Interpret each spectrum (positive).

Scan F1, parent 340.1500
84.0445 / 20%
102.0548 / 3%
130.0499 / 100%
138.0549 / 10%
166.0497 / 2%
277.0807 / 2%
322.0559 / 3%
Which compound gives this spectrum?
Composition C15H22N3O6+; not identified further. Class: Carboxylic acids and derivatives. Estimated probability 0.97. Retention 1.4 min.
Peaks:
84.0445: C4H6NO+
130.0499: C5H8NO3+
138.0549: C7H8NO2+

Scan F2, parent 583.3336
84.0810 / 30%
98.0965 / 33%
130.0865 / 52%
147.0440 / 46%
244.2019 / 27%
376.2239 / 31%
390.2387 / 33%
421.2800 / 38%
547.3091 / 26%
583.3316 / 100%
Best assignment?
Likely formula C28H46N4O9 ([M+H]+, ion C28H47N4O9+). Class: Cinnamic acids and derivatives. Estimated probability 0.90. Retention 1.5 min.
Peaks:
84.0810: C5H10N+
98.0965: C6H12N+
130.0865: C6H12NO2+
147.0440: C9H7O2+
244.2019: C12H26N3O2+
376.2239: C20H30N3O4+
390.2387: C21H32N3O4+ (loss of C7H15NO5)
583.3316: precursor

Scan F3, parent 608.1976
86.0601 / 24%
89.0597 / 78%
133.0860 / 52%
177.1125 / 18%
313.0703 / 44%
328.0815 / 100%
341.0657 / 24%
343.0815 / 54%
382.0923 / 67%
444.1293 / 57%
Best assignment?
Best ion formula, uncertain: C28H34NO14+. Estimated probability 0.81. Retention 2.5 min.
Peaks:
86.0601: C4H8NO+
89.0597: C4H9O2+
133.0860: C6H13O3+
177.1125: C8H17O4+
313.0703: C17H13O6+
328.0815: C17H14NO6+
341.0657: C18H13O7+
343.0815: C18H15O7+
382.0923: C20H16NO7+
444.1293: C22H22NO9+ (loss of C6H12O5)

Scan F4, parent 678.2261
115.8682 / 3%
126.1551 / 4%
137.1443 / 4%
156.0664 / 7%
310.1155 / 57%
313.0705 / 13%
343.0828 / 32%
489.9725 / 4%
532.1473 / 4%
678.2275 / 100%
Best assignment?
No annotation. Retention 2.5 min.

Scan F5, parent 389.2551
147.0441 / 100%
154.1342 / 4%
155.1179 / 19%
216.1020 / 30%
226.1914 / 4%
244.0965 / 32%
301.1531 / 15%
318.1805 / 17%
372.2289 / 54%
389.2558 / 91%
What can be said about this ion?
Best ion formula, uncertain: C21H33N4O3+. Estimated probability 0.51. Retention 1.7 min.
Peaks:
147.0441: C9H7O2+
154.1342: C8H16N3+
155.1179: C8H15N2O+
216.1020: C13H14NO2+ (loss of C8H19N3O)
226.1914: C12H24N3O+ (loss of C9H9NO2)
244.0965: C14H14NO3+ (loss of C7H19N3)
318.1805: C17H24N3O3+ (loss of C4H9N)
372.2289: C21H30N3O3+ (loss of NH3)
389.2558: precursor

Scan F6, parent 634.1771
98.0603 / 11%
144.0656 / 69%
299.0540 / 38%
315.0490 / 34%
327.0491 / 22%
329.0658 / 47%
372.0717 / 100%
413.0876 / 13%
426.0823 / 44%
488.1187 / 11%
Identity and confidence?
Composition C29H32NO15+; not identified further. Estimated probability 0.93. Retention 2.4 min.
Peaks:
98.0603: C5H8NO+
144.0656: C6H10NO3+
299.0540: C16H11O6+
315.0490: C16H11O7+
327.0491: C17H11O7+
329.0658: C17H13O7+
372.0717: C18H14NO8+
413.0876: C21H17O9+
426.0823: C21H16NO9+
488.1187: C23H22NO11+ (loss of C6H10O4)

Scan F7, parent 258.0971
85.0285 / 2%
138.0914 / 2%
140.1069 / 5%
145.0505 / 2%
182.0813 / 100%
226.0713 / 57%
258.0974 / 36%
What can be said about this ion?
Best ion formula, uncertain: C11H16NO6+. Estimated probability 0.63. Retention 2.4 min.
Peaks:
140.1069: C8H14NO+ (loss of C3H2O5)
182.0813: C9H12NO3+ (loss of C2H4O3)
226.0713: C10H12NO5+ (loss of CH4O)
258.0974: precursor

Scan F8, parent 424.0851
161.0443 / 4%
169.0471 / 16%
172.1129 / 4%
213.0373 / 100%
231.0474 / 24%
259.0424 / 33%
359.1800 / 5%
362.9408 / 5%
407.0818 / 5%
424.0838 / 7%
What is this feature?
Likely formula C16H19NO11 ([M+Na]+, ion C16H19NNaO11+). This ion alone may not settle the call. Estimated probability 0.91. Retention 2.5 min.
Peaks:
161.0443: C6H9O5+
169.0471: C6H10NaO4+
172.1129: C12H14N+
213.0373: C7H10NaO6+
231.0474: C7H12NaO7+ (loss of C9H7NO4)
259.0424: C8H12NaO8+ (loss of C8H7NO3)
424.0838: precursor

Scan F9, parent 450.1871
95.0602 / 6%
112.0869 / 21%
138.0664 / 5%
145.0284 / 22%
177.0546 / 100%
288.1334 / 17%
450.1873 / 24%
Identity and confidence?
Likely formula C21H27N3O8 ([M+H]+, ion C21H28N3O8+). Estimated probability 0.95. Retention 1.4 min.
Chance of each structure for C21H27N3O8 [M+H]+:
COc1cc(C=CC(=O)NCCc2cncn2C2OC(CO)C(O)C(O)C2O)ccc1O (in silico), p=0.13
COc1cc(C=CC(=O)NCCc2cn(C3OC(CO)C(O)C(O)C3O)cn2)ccc1O (in silico), p=0.04
COc1cc(C=CC(=O)NCCc2c[nH]cn2)ccc1OC1OC(CO)C(O)C(O)C1O (in silico), p=0.03
other, p=0.80
Peaks:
95.0602: C5H7N2+
112.0869: C5H10N3+
138.0664: C6H8N3O+
145.0284: C9H5O2+
177.0546: C10H9O3+
288.1334: C15H18N3O3+ (loss of C6H10O5)
450.1873: precursor

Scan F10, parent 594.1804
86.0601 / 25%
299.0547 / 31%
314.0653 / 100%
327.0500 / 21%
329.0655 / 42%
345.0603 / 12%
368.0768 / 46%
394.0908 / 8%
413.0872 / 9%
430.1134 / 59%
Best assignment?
Likely formula C27H31NO14 ([M+H]+, ion C27H32NO14+). Estimated probability 0.96. Retention 2.3 min.
Peaks:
86.0601: C4H8NO+
299.0547: C16H11O6+
314.0653: C16H12NO6+
327.0500: C17H11O7+
329.0655: C17H13O7+
345.0603: C17H13O8+
368.0768: C19H14NO7+
413.0872: C21H17O9+ (loss of C6H15NO5)
430.1134: C21H20NO9+ (loss of C6H12O5)

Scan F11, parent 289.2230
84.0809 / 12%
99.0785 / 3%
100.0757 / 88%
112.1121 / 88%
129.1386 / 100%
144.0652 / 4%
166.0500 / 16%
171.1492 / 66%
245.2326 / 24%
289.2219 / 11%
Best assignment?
Likely formula C13H28N4O3 ([M+H]+, ion C13H29N4O3+). Class: Carboxylic acids and derivatives. Estimated probability 0.93. Retention 1.6 min.
Chance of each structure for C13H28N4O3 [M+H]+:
NCCCNCCCCNCCCNC(=O)CC(=O)O (in silico), p=0.19
other, p=0.81
Peaks:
84.0809: C5H10N+
100.0757: C5H10NO+ (loss of C8H19N3O2)
112.1121: C7H14N+ (loss of C6H15N3O3)
129.1386: C7H17N2+ (loss of C6H12N2O3)
171.1492: C9H19N2O+ (loss of C4H10N2O2)
289.2219: precursor

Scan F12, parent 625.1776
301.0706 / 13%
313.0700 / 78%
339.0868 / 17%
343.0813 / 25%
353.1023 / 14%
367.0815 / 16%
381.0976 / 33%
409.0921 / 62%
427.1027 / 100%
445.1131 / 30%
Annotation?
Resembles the [M+H]+ spectrum of Anomaloflavone (COc1ccc(-c2cc(=O)c3c(O)c(C4OC(CO)C(O)C(OC5OC(CO)C(O)C(O)C5O)C4O)c(O)cc3o2)cc1, m/z 609.1814); the precursor differs by +O. So [M+H]+ of C28H32O16. Reads as an extra oxygen (hydroxylated or oxidized form). The link is tentative. Retention 2.5 min.
Peaks:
301.0706: C16H13O6+
313.0700: C17H13O6+
339.0868: C19H15O6+
343.0813: C18H15O7+
353.1023: C20H17O6+
367.0815: C20H15O7+
381.0976: C21H17O7+
427.1027: C22H19O9+ (loss of C6H14O7)
445.1131: C22H21O10+ (loss of C6H12O6)

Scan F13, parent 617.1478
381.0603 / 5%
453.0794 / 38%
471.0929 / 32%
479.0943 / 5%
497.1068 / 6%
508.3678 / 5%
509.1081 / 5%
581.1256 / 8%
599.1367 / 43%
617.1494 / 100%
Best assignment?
Likely formula C27H30O15 ([M+Na]+, ion C27H30NaO15+). Class: Flavonoids. Estimated probability 0.98. Retention 2.3 min.
Chance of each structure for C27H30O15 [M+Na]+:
CC1OC(Oc2cc(-c3cc(=O)c4c(O)c(C5OC(CO)C(O)C(O)C5O)c(O)cc4o3)ccc2O)C(O)C(O)C1O (in silico), p=0.16
other, p=0.84
Peaks:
381.0603: C20H13O8+
453.0794: C21H18NaO10+ (loss of C6H12O5)
471.0929: C23H19O11+ (loss of C4H11NaO4)
479.0943: C23H20NaO10+ (loss of C4H10O5)
509.1081: C26H21O11+ (loss of CH9NaO4)
599.1367: C27H28NaO14+ (loss of H2O)
617.1494: precursor

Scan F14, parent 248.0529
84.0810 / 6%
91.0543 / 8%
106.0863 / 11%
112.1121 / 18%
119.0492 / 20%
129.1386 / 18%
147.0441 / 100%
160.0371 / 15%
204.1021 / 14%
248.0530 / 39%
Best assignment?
Likely formula C10H11NO5 ([M+Na]+, ion C10H11NNaO5+). This ion alone may not settle the call. Estimated probability 0.91. Retention 2.0 min.
Peaks:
91.0543: C7H7+ (loss of C3H4NNaO5)
119.0492: C8H7O+ (loss of C2H4NNaO4)
147.0441: C9H7O2+ (loss of CH4NNaO3)
160.0371: C7H7NNaO2+ (loss of C3H4O3)
248.0530: precursor

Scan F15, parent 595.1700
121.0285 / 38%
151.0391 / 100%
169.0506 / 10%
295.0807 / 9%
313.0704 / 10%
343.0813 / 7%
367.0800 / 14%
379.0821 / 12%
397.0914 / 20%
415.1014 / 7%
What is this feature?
Unassigned. Retention 2.5 min.

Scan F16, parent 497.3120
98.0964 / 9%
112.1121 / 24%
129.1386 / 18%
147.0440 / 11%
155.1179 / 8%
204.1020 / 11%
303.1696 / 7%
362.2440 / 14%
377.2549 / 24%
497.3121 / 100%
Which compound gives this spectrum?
Likely formula C28H40N4O4 ([M+H]+, ion C28H41N4O4+). Estimated probability 0.91. Retention 1.9 min.
Chance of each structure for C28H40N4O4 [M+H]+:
O=C1CC(c2ccc(O)cc2)NCCCNCCCCN(C(=O)CCc2ccc(O)cc2)CCCN1 (in silico), p=0.20
other, p=0.80
Peaks:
98.0964: C6H12N+
112.1121: C7H14N+
129.1386: C7H17N2+
147.0440: C9H7O2+
155.1179: C8H15N2O+
204.1020: C12H14NO2+
303.1696: C17H23N2O3+ (loss of C11H18N2O)
362.2440: C20H32N3O3+ (loss of C8H9NO)
377.2549: C20H33N4O3+ (loss of C8H8O)
497.3121: precursor

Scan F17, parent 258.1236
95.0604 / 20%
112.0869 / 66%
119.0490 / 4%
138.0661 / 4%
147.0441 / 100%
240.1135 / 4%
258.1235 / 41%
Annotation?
Likely formula C14H15N3O2 ([M+H]+, ion C14H16N3O2+). Class: Cinnamic acids and derivatives. Estimated probability 1.00. Retention 1.7 min.
Peaks:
95.0604: C5H7N2+ (loss of C9H9NO2)
112.0869: C5H10N3+ (loss of C9H6O2)
119.0490: C8H7O+ (loss of C6H9N3O)
138.0661: C6H8N3O+ (loss of C8H8O)
147.0441: C9H7O2+ (loss of C5H9N3)
240.1135: C14H14N3O+ (loss of H2O)
258.1235: precursor

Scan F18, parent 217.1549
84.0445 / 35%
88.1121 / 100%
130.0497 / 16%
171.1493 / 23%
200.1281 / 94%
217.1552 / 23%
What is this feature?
Likely formula C10H20N2O3 ([M+H]+, ion C10H21N2O3+). Class: Carboxylic acids and derivatives. Estimated probability 1.00. Retention 1.7 min.
Chance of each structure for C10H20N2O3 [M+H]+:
2-amino-5-oxo-5-(pentylamino)pentanoic acid, CCCCCNC(=O)CCC(N)C(=O)O, p=0.17
CC(C)CCNC(=O)CCC(N)C(=O)O (in silico), p=0.08
2-amino-5-(2-methylbutylamino)-5-oxopentanoic acid, CCC(C)CNC(=O)CCC(N)C(=O)O (in silico), p=0.05
other, p=0.70
Peaks:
84.0445: C4H6NO+ (loss of C6H15NO2)
88.1121: C5H14N+ (loss of C5H7NO3)
130.0497: C5H8NO3+ (loss of C5H13N)
171.1493: C9H19N2O+ (loss of CH2O2)
200.1281: C10H18NO3+ (loss of NH3)
217.1552: precursor

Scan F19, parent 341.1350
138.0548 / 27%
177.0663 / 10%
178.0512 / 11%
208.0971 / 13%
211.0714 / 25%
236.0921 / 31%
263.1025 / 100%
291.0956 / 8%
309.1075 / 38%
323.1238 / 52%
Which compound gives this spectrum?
Likely formula C15H20N2O7 ([M+H]+, ion C15H21N2O7+). Estimated probability 0.92. Retention 1.5 min.
Peaks:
138.0548: C7H8NO2+
177.0663: C9H9N2O2+ (loss of C6H12O5)
208.0971: C11H14NO3+ (loss of C4H7NO4)
211.0714: C9H11N2O4+ (loss of C6H10O3)
236.0921: C12H14NO4+ (loss of C3H7NO3)
263.1025: C13H15N2O4+ (loss of C2H6O3)
309.1075: C14H17N2O6+ (loss of CH4O)
323.1238: C15H19N2O6+ (loss of H2O)

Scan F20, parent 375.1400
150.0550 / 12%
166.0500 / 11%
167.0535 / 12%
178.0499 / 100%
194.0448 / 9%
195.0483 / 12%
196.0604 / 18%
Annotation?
[M+NH4]+ of C15H19NO9. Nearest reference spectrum HMBOA + O-Hex, COc1ccc2c(c1)OC(OC1OC(CO)C(O)C(O)C1O)C(=O)N2; the fit is partial, so an isomer is as likely. Belongs to Organooxygen compounds. Retention 2.0 min.
Peaks:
150.0550: C8H8NO2+
178.0499: C9H8NO3+ (loss of C6H15NO6)
196.0604: C9H10NO4+ (loss of C6H13NO5)

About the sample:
Organism: Zea mays, Bacillus subtilis
Instrument: Q-Exactive
Preparation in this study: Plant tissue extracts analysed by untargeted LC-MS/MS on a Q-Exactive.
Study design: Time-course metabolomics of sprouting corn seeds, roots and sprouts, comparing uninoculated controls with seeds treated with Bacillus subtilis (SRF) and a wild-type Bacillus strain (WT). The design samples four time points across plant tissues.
This injection: time: time point T2; material: sprout
Data set: Corn Time Laps II
Tags: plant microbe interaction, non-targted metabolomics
